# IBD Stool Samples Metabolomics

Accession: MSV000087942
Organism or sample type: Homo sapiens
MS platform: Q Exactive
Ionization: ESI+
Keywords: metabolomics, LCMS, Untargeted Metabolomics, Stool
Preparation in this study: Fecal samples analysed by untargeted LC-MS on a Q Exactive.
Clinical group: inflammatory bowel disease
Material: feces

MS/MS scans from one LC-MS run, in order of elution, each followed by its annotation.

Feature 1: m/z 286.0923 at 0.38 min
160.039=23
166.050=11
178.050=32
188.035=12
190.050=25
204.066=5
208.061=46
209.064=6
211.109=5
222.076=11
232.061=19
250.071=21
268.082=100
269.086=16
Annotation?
Likely formula C12H15NO7 ([M+H]+, ion C12H16NO7+). (p = 0.98)

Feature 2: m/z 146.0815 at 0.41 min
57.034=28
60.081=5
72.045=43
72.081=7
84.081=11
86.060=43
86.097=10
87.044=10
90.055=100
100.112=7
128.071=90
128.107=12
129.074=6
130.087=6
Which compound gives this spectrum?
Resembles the [M+H]+ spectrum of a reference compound (CCCC(=O)NC(C)C(=O)O, m/z 160.0968); the precursor differs by -CH2. That gives C6H11NO3 ([M+H]+). Probably one CH2 fewer (demethylated form or lower homolog); the site is not known. Treat the relationship as a lead only.

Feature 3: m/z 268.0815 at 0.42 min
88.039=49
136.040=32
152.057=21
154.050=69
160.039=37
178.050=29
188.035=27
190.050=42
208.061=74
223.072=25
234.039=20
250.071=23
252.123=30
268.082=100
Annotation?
The ion is C12H14NO6+. (p = 1.00)

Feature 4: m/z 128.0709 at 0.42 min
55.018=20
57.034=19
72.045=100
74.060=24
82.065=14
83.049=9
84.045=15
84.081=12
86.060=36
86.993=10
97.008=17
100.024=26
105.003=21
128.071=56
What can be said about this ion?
The ion is C6H10NO2+. (p = 0.97)

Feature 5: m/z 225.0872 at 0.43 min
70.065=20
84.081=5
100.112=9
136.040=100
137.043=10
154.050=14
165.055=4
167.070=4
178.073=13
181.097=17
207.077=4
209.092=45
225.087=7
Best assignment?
Likely formula C10H12N2O4 ([M+H]+, ion C10H13N2O4+). (p = 0.97)

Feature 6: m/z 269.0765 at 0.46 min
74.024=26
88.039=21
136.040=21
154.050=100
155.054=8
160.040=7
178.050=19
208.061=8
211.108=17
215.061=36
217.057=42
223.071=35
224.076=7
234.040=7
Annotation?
Likely formula C11H12N2O6 ([M+H]+, ion C11H13N2O6+). Likely class: Carboxylic acids and derivatives. (p = 0.94).
Structure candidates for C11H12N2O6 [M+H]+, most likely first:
  3-[(2-amino-3-carboxypropanoyl)amino]-4-hydroxybenzoic acid, NC(CC(=O)O)C(=O)Nc1cc(C(=O)O)ccc1O: 0.08
  NC(CC(=O)O)C(=O)Nc1ccc(O)c(C(=O)O)c1: 0.04
  NC(CC(=O)Nc1ccc(O)c(C(=O)O)c1)C(=O)O (in silico): 0.03
  other: 0.85

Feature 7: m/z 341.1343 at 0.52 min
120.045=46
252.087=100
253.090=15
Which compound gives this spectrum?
Likely formula C15H20N2O7 ([M+H]+, ion C15H21N2O7+). Likely class: Benzene and substituted derivatives. (p = 0.97).
Structure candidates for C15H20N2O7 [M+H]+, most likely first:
  CC(NC(=O)c1ccc(NC2OCC(O)C(O)C2O)cc1)C(=O)O (in silico): 0.15
  O=C(O)CCNC(=O)c1ccc(NC2OCC(O)C(O)C2O)cc1 (in silico): 0.03
  other: 0.82

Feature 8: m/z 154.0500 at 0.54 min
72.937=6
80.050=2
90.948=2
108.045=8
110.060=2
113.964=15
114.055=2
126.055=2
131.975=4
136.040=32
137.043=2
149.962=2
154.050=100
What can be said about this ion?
Likely formula C7H7NO3 ([M+H]+, ion C7H8NO3+). Likely class: Benzene and substituted derivatives. (p = 0.96).
Structure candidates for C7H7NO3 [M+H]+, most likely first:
  5-Aminosalicylic acid, Nc1ccc(O)c(C(=O)O)c1: 0.32
  Iso-maleimycin, O=C1NC(=O)C2=C1CC(O)C2: 0.06
  2-Amino-5-hydroxybenzoic acid, Nc1ccc(O)cc1C(=O)O: 0.06
  3-Hydroxyanthranilic acid, Nc1c(O)cccc1C(=O)O: 0.06
  other: 0.50

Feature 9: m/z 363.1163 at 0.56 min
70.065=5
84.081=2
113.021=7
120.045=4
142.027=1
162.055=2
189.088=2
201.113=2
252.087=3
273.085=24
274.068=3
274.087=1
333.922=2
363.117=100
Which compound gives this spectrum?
Likely formula C15H20N2O7 ([M+Na]+, ion C15H20N2NaO7+). This ion alone may not settle the call. (p = 0.90)

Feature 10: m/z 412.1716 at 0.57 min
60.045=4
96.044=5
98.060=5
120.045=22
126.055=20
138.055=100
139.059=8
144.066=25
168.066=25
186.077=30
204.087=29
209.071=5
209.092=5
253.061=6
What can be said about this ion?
Likely formula C18H25N3O8 ([M+H]+, ion C18H26N3O8+). (p = 0.97).
Structure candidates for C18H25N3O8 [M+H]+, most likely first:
  CC(=O)NC1C(Nc2ccccc2C(=O)NC(C)C(=O)O)OC(CO)C(O)C1O (in silico): 0.20
  other: 0.80

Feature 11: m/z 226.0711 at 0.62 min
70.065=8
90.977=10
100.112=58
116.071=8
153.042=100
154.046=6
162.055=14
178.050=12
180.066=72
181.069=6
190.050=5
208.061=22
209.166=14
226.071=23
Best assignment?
Likely formula C10H11NO5 ([M+H]+, ion C10H12NO5+). Likely class: Carboxylic acids and derivatives. (p = 0.97).
Structure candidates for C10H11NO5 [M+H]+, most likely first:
  CC(Nc1cc(C(=O)O)ccc1O)C(=O)O: 0.30
  other: 0.70

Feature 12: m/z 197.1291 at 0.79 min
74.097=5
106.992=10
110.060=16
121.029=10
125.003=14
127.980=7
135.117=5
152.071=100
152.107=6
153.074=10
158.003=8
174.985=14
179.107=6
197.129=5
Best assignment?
The ion is C10H17N2O2+. (p = 0.92).
Structure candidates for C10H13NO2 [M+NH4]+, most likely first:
  phenacetin, CCOc1ccc(NC(C)=O)cc1: 0.48
  3,4-Methylenedioxyamphetamine (MDA), CC(N)Cc1ccc2c(c1)OCO2: 0.04
  other: 0.48

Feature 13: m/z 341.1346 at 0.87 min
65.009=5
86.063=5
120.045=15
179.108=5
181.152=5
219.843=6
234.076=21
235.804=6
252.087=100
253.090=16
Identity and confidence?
Likely formula C15H20N2O7 ([M+H]+, ion C15H21N2O7+). Likely class: Benzene and substituted derivatives. (p = 0.93).
Structure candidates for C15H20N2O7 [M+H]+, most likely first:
  CC(NC(=O)c1ccc(NC2OCC(O)C(O)C2O)cc1)C(=O)O (in silico): 0.15
  O=C(O)CCNC(=O)c1ccc(NC2OCC(O)C(O)C2O)cc1 (in silico): 0.03
  other: 0.82

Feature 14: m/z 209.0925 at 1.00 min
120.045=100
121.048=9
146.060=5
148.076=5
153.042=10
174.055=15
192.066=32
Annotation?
The ion is C10H13N2O3+. (p = 1.00).
Structure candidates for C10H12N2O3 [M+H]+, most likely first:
  2-[(4-aminobenzoyl)amino]propanoic acid, CC(NC(=O)c1ccc(N)cc1)C(=O)O: 0.08
  4-Aminobenzoyl-(beta)-alanine, Nc1ccc(C(=O)NCCC(=O)O)cc1: 0.08
  other: 0.84

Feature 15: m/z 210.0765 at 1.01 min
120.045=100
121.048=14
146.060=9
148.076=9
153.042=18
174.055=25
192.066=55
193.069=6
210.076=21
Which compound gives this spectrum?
Likely formula C10H11NO4 ([M+H]+, ion C10H12NO4+). (p = 0.87).
Structure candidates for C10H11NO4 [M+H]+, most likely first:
  CC(=O)CNc1cc(C(=O)O)ccc1O: 0.23
  other: 0.77

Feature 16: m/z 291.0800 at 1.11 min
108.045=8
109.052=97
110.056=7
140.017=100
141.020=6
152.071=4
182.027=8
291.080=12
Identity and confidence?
The ion is best explained as C14H15N2O3S+.

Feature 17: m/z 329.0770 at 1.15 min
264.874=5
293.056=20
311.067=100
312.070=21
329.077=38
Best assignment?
Likely formula C16H12N2O6 ([M+H]+, ion C16H13N2O6+). (p = 0.94).
Structure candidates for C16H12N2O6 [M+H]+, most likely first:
  Actinocin, Cc1c2oc3c(C)ccc(C(=O)O)c3nc-2c(C(=O)O)c(N)c1=O: 0.16
  O=C(O)c1cccc(N=CC=Nc2cccc(C(=O)O)c2O)c1O: 0.10
  O=C(O)c1cc(N=CC=Nc2ccc(O)c(C(=O)O)c2)ccc1O: 0.05
  O=C(O)c1ccc(N=CC=Nc2ccc(C(=O)O)c(O)c2)cc1O: 0.04
  other: 0.65

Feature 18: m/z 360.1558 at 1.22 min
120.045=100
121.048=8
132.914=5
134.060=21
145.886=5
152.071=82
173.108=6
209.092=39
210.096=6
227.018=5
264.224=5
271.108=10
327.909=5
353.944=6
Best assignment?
Likely formula C18H21N3O5 ([M+H]+, ion C18H22N3O5+). (p = 0.93)

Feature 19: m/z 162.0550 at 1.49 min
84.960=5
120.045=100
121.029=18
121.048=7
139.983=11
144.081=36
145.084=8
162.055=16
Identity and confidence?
The ion is C9H8NO2+. Possibly formed in the source. (p = 0.95)

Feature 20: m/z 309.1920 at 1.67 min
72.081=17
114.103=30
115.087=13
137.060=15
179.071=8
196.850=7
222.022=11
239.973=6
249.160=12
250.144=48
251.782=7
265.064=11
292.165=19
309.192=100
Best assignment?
Likely formula C15H24N4O3 ([M+H]+, ion C15H25N4O3+). (p = 0.95).
Structure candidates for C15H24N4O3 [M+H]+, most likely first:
  COc1cc(CCC(=O)NCCCCNC(=N)N)ccc1O (in silico): 0.13
  COc1ccc(CCC(=O)NCCCCNC(=N)N)cc1O (in silico): 0.07
  other: 0.80
